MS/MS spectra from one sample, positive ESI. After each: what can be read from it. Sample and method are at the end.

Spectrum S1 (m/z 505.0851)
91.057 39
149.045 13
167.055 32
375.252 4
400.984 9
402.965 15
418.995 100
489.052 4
Not annotated. RT = 11.4 min

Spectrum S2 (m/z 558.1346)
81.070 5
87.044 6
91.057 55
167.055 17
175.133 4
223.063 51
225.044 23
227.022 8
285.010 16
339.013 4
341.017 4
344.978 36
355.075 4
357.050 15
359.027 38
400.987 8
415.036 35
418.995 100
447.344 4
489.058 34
No annotation. RT = 11.4 min

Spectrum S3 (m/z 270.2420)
81.070 74 C6H9+
83.086 25 C6H11+
85.101 8 C6H13+
95.086 100 C7H11+
97.101 27 C7H13+
107.085 9 C8H11+
109.101 66 C8H13+
111.117 23 C8H15+
119.085 4 C9H11+
121.101 19 C9H13+
123.117 30 C9H15+
125.133 12 C9H17+
133.065 20
133.101 14 C10H13+
134.068 34
135.116 20 C10H15+
137.132 20 C10H17+
147.117 14 C11H15+
151.112 11
151.148 17 C11H19+
161.132 14
207.211 34 C15H27+ loss of CH5NO2
217.195 64 C16H25+ loss of 2 H2O + NH3
225.160 22
235.205 62 C16H27O+ loss of H2O + NH3
252.232 23 C16H30NO+ loss of H2O
253.216 15 C16H29O2+ loss of NH3
270.243 12 C16H32NO2+ precursor
The ion is C16H32NO2+. Estimated probability 0.99. RT = 11.5 min

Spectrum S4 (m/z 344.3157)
81.070 86 C6H9+
83.086 89 C6H11+
85.101 24 C6H13+
93.070 17 C7H9+
95.086 98 C7H11+
97.101 100 C7H13+
109.101 52 C8H13+
111.117 57 C8H15+
119.086 18 C9H11+
121.101 32 C9H13+
123.117 35 C9H15+
125.132 21 C9H17+
133.101 24 C10H13+
135.117 29 C10H15+
137.132 17 C10H17+
141.127 18 C9H17O+
147.117 28 C11H15+
161.133 23 C12H17+
175.148 20 C13H19+
235.097 19
273.258 39 C20H33+ loss of H9NO3
291.159 22
291.268 57 C20H35O+ loss of 2 H2O + NH3
308.294 22 C20H38NO+ loss of 2 H2O
309.171 21
326.305 45 C20H40NO2+ loss of H2O
327.196 26
327.289 48 C20H39O3+ loss of NH3
The ion is C20H42NO3+. Estimated probability 0.99. RT = 11.5 min

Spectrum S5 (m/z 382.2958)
80.948 4
81.070 23 C6H9+
83.086 11 C6H11+
85.101 4
87.044 73 C4H7O2+
93.070 4 C7H9+
95.085 17 C7H11+
97.101 9 C7H13+
107.085 5 C8H11+
109.101 14 C8H13+
111.117 4
123.117 4 C9H15+
127.112 12 C8H15O+
135.117 5 C10H15+
149.133 5 C11H17+
158.060 10 C10H8NO+
163.148 4
185.132 4
195.138 5 C12H19O2+
212.164 5 C12H22NO2+
221.154 5 C14H21O2+
226.181 11 C13H24NO2+
241.144 4 C13H21O4+
319.263 14 C21H35O2+ loss of CH5NO2
329.247 14 C22H33O2+ loss of 2 H2O + NH3
341.209 9
347.258 100 C22H35O3+ loss of H2O + NH3
364.287 24 C22H38NO3+ loss of H2O
The ion is C22H40NO4+. Estimated probability 0.96. RT = 11.5 min

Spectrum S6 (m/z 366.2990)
81.070 8 C6H9+
83.086 3 C6H11+
87.044 5
93.070 4 C7H9+
95.085 9 C7H11+
97.101 3 C7H13+
105.070 3 C8H9+
107.085 4 C8H11+
109.101 5 C8H13+
119.086 3 C9H11+
121.101 6 C9H13+
131.086 3
133.101 4 C10H13+
135.117 3 C10H15+
145.101 3 C11H13+
147.117 3 C11H15+
149.133 3 C11H17+
161.133 3 C12H17+
189.164 3 C14H21+
205.159 3 C14H21O+
275.237 2 C19H31O+ loss of C3H9NO2
303.267 7 C21H35O+ loss of CH5NO2
313.252 4 C22H33O+ loss of 2 H2O + NH3
321.279 3
331.263 14 C22H35O2+ loss of H2O + NH3
348.290 5
349.274 37 C22H37O3+ loss of NH3
366.298 100 C22H40NO3+ precursor
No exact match. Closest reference: 5-(1,2,4a,5-tetramethyl-7-oxo-3,4,8,8a-tetrahydro-2H-naphthalen-1-yl)-3-methylpentanoic acid, CC1=CC(=O)CC2C1(C)CCC(C)C2(C)CCC(C)CC(=O)O ([M+NH4]+ 338.2690), shifted by +28.0313 (+C2H4). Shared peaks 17, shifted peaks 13. That gives C22H36O3 ([M+NH4]+). The formula is firmer than the structure. RT = 11.5 min

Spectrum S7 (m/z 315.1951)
105.034 7
147.080 4 C10H11O+
149.060 35
187.112 100 C13H15O+
199.112 8 C14H15O+
213.127 6 C15H17O+
227.143 6 C16H19O+ loss of C4H8O2
269.190 8 C19H25O+ loss of CH2O2
315.195 56 C20H27O3+ precursor
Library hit: 1,4a-dimethyl-9-oxo-7-propan-2-yl-3,4,10,10a-tetrahydro-2H-phenanthrene-1-carboxylic acid; C20H26O3; [M+H]+; CC(C)c1ccc2c(c1)C(=O)CC1C(C)(C(=O)O)CCCC21C. Class: Prenol lipids. RT = 11.5 min

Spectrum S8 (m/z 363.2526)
145.101 4
149.096 6 C10H13O+
163.112 21 C11H15O+
173.096 13 C12H13O+
175.112 6 C12H15O+
177.091 12 C11H13O2+
191.107 76 C12H15O2+
205.122 4 C13H17O2+
219.175 5 C15H23O+
233.153 11 C15H21O2+
248.177 100 C16H24O2+•
345.243 8 C22H33O3+ loss of H2O
363.252 49 C22H35O4+ precursor
The ion is C22H35O4+. Estimated probability 1.00. RT = 11.5 min

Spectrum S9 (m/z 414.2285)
83.049 6 C5H7O+
85.029 3
107.085 6 C8H11+
111.044 12 C6H7O2+
119.086 100 C9H11+
135.080 13 C9H11O+
263.127 9 C15H19O4+
334.282 4
The ion is C24H32NO5+. Estimated probability 0.96. RT = 11.5 min

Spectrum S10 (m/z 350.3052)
79.054 21 C6H7+
81.070 49 C6H9+
83.086 14 C6H11+
91.054 12 C7H7+
93.070 41 C7H9+
95.085 53 C7H11+
97.101 12 C7H13+
105.070 15 C8H9+
107.085 30 C8H11+
109.101 32 C8H13+
119.085 14 C9H11+
121.101 55 C9H13+
123.117 13 C9H15+
131.085 10 C10H11+
133.101 17 C10H13+
135.117 22 C10H15+
139.112 11 C9H15O+
147.117 20 C11H15+
149.132 16 C11H17+
153.127 12 C10H17O+
161.132 10 C12H17+
163.148 9 C12H19+
184.133 54 C10H18NO2+
189.163 10 C14H21+
297.257 10 C22H33+ loss of 2 H2O + NH3
315.268 36 C22H35O+ loss of H2O + NH3
333.278 100 C22H37O2+ loss of NH3
350.305 19 C22H40NO2+ precursor
The ion is C22H40NO2+. Estimated probability 1.00. RT = 11.5 min

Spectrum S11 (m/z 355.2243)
83.086 23 C6H11+
95.086 3
98.984 27 H4O4P+
101.096 31 C6H13O+
125.000 9 C2H6O4P+
143.010 16 C2H8O5P+
199.073 100 C6H16O5P+
255.135 24 C10H24O5P+
299.161 13 C12H28O6P+ loss of C4H8
308.899 8
320.267 3
355.226 6 C16H36O6P+ precursor
Ion C16H36O6P+, likely [M+H]+ of C16H35O6P; structure open. Class: Organic phosphoric acids and derivatives. Estimated probability 0.98. RT = 11.6 min.
Possible structures for C16H35O6P [M+H]+ (probability): CCCCOCCOP(=O)(OCCCC)OCCOCCCC (in silico), p=0.22; none of these, p=0.78

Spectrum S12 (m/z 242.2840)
85.101 15 C6H13+
88.076 1
200.201 2
201.204 11
242.284 100 C16H36N+ precursor
The ion is C16H36N+. Class: Organonitrogen compounds. Estimated probability 1.00. RT = 11.6 min

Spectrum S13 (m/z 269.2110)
79.054 4 C6H7+
81.070 18 C6H9+
83.050 3 C5H7O+
83.086 7 C6H11+
85.065 4 C5H9O+
85.101 22 C6H13+
93.070 8 C7H9+
95.086 48 C7H11+
97.101 4 C7H13+
107.085 8 C8H11+
109.101 18 C8H13+
111.044 5 C6H7O2+
121.101 12 C9H13+
123.117 3 C9H15+
129.055 3 C6H9O3+
135.117 12 C10H15+
149.133 4 C11H17+
151.149 3 C11H19+
169.159 33 C11H21O+
191.181 4
205.195 5 C15H25+ loss of CH2O2 + H2O
209.190 55 C14H25O+ loss of C2H4O2
227.200 6 C14H27O2+ loss of C2H2O
251.202 4
269.212 100 C16H29O3+ precursor
The ion is C16H29O3+. Estimated probability 1.00. RT = 11.6 min

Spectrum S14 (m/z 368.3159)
79.054 6 C6H7+
81.070 23 C6H9+
83.086 8 C6H11+
93.070 14 C7H9+
95.049 5 C6H7O+
95.085 24 C7H11+
97.101 5 C7H13+
105.070 7 C8H9+
107.085 13 C8H11+
109.101 19 C8H13+
119.085 6 C9H11+
121.101 15 C9H13+
123.117 8 C9H15+
127.112 5 C8H15O+
133.101 8 C10H13+
135.117 13 C10H15+
147.117 6 C11H15+
149.132 10 C11H17+
161.132 6 C12H17+
163.148 4 C12H19+
179.143 7 C12H19O+
207.174 8 C14H23O+
212.165 6 C12H22NO2+
249.185 6
315.268 12 C22H35O+ loss of 2 H2O + NH3
333.279 100 C22H37O2+ loss of H2O + NH3
350.305 22 C22H40NO2+ loss of H2O
351.289 41 C22H39O3+ loss of NH3
The ion is C22H42NO3+. Estimated probability 1.00. RT = 11.6 min

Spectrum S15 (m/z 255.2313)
79.055 23 C6H7+
81.070 61 C6H9+
83.086 87 C6H11+
85.101 53 C6H13+
93.070 49 C7H9+
95.086 100 C7H11+
97.065 37 C6H9O+
97.101 85 C7H13+
107.086 59 C8H11+
109.101 83 C8H13+
111.081 31 C7H11O+
111.117 18 C8H15+
121.101 77 C9H13+
123.117 48 C9H15+
125.097 33 C8H13O+
135.117 97 C10H15+
137.133 20 C10H17+
139.112 24 C9H15O+
149.095 15
149.132 99
153.128 24 C10H17O+
163.148 50
167.144 17 C11H19O+ loss of C5H12O
196.981 22
205.196 27 C15H25+ loss of CH6O2
210.104 32
219.211 71 C16H27+ loss of 2 H2O
237.221 30 C16H29O+ loss of H2O
The ion is C16H31O2+. Class: Fatty Acyls. Estimated probability 1.00. RT = 11.6 min

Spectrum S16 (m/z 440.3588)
81.070 3
83.086 5 C6H11+
85.101 23 C6H13+
87.044 35 C4H7O2+
89.060 100 C4H9O2+
107.086 4 C8H11+
117.091 5 C6H13O2+
119.086 99 C9H11+
133.086 47 C6H13O3+
135.080 11 C9H11O+
177.112 15 C8H17O4+
185.190 3
229.217 7 C14H29O2+
239.148 3
283.175 14 C12H27O7+
333.279 3
404.273 3
423.332 24 C22H47O7+ loss of NH3
Ion C22H50NO7+, likely [M+NH4]+ of C22H46O7; structure open. Class: Organooxygen compounds. Estimated probability 0.94. RT = 11.6 min.
Possible structures for C22H46O7 [M+NH4]+ (probability): CCCCCCCCCCOCCOCCOCCOCCOCCOCCO, p=0.47; CC(C)CCCCCCCOCCOCCOCCOCCOCCOCCO, p=0.04; none of these, p=0.49

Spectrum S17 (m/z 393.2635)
81.070 4
99.080 100 C6H11O+
109.101 4
127.112 19 C8H15O+
155.106 4
165.091 7 C10H13O2+
167.106 7 C10H15O2+
175.112 10 C12H15O+
177.091 14 C11H13O2+
184.073 4
195.101 14 C11H15O3+
203.106 15 C13H15O2+
205.086 12 C12H13O3+
221.117 11 C13H17O3+
221.153 14 C14H21O2+
259.169 18 C17H23O2+
277.179 3
301.180 10
319.190 37 C19H27O4+ loss of C4H10O
375.253 18 C23H35O4+ loss of H2O
393.264 14 C23H37O5+ precursor
The ion is C23H37O5+. Estimated probability 0.99. RT = 11.6 min

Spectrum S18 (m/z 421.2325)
141.089 2 C6H14NaO2+
146.982 31 C2H5NaO4P+
203.044 6 C6H13NaO4P+
221.055 11 C6H15NaO5P+
321.143 31 C12H27NaO6P+
421.233 100 C18H39NaO7P+ precursor
Ion C18H39NaO7P+, likely [M+Na]+ of C18H39O7P; structure open. Class: Organic phosphoric acids and derivatives. Estimated probability 1.00. RT = 11.6 min.
Possible structures for C18H39O7P [M+Na]+ (probability): Tri(butoxyethyl)phosphate, CCCCOCCOP(=O)(OCCOCCCC)OCCOCCCC, p=0.17; none of these, p=0.83

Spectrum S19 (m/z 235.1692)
95.085 1
105.070 1
123.044 1 C7H7O2+
133.065 16 C9H9O+
179.107 26 C11H15O2+ loss of C4H8
217.195 1
235.169 100 C15H23O2+ precursor
The ion is C15H23O2+. Estimated probability 1.00. RT = 11.7 min

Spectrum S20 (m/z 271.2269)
81.070 60 C6H9+
83.086 54 C6H11+
85.065 23 C5H9O+
93.070 12 C7H9+
95.085 100 C7H11+
97.101 44 C7H13+
107.086 15 C8H11+
108.044 34
109.101 91 C8H13+
111.080 11 C7H11O+
111.117 26 C8H15+
121.101 28 C9H13+
123.117 30 C9H15+
133.101 16 C10H13+
135.117 43 C10H15+
137.132 15 C10H17+
147.116 14 C11H15+
151.148 14 C11H19+
156.011 92
161.132 14
187.112 12
207.210 18 C15H27+ loss of CH2O2 + H2O
217.195 22 C16H25+ loss of 3 H2O
225.221 14 C15H29O+ loss of CH2O2
226.143 12
235.205 17 C16H27O+ loss of 2 H2O
254.112 29
271.227 47 C16H31O3+ precursor
The ion is C16H31O3+. Estimated probability 0.98. RT = 11.7 min

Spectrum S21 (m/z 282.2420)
79.054 29 C6H7+
81.070 60 C6H9+
83.086 33 C6H11+
85.101 6 C6H13+
93.070 54 C7H9+
95.086 58 C7H11+
97.065 6 C6H9O+
97.101 19 C7H13+
107.085 87 C8H11+
109.101 33 C8H13+
111.081 8 C7H11O+
121.101 96 C9H13+
123.117 35 C9H15+
135.080 6 C9H11O+
135.117 95 C10H15+
137.095 5 C9H13O+
137.133 24 C10H17+
141.127 5 C9H17O+
149.132 33 C11H17+
159.117 5
163.148 17 C12H19+
205.195 9 C15H25+ loss of C2H7NO2
219.211 100 C16H27+ loss of CH5NO2
229.195 22 C17H25+ loss of 2 H2O + NH3
240.268 8
247.206 45 C17H27O+ loss of H2O + NH3
265.216 17 C17H29O2+ loss of NH3
282.245 17 C17H32NO2+ precursor
Tentative composition C17H32NO2+. Estimated probability 0.70. RT = 11.7 min

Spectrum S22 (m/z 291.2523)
85.101 25 C6H13+
89.060 100
107.070 5 C4H11O3+
133.086 18
151.096 26 C6H15O4+
Ion C16H35O4+, likely [M+H]+ of C16H34O4; structure open. Class: Organooxygen compounds. Estimated probability 1.00. RT = 11.7 min.
Possible structures for C16H34O4 [M+H]+ (probability): 2-[2-(2-decoxyethoxy)ethoxy]ethanol, CCCCCCCCCCOCCOCCOCCO, p=0.30; 2-[2-[2-(8-methylnonoxy)ethoxy]ethoxy]ethanol, CC(C)CCCCCCCOCCOCCOCCO, p=0.16; 2-[2-[2-(7-methylnonoxy)ethoxy]ethoxy]ethanol, CCC(C)CCCCCCOCCOCCOCCO, p=0.06; 2-[2-[2-(3-methylnonoxy)ethoxy]ethoxy]ethanol, CCCCCCC(C)CCOCCOCCOCCO, p=0.06; none of these, p=0.42
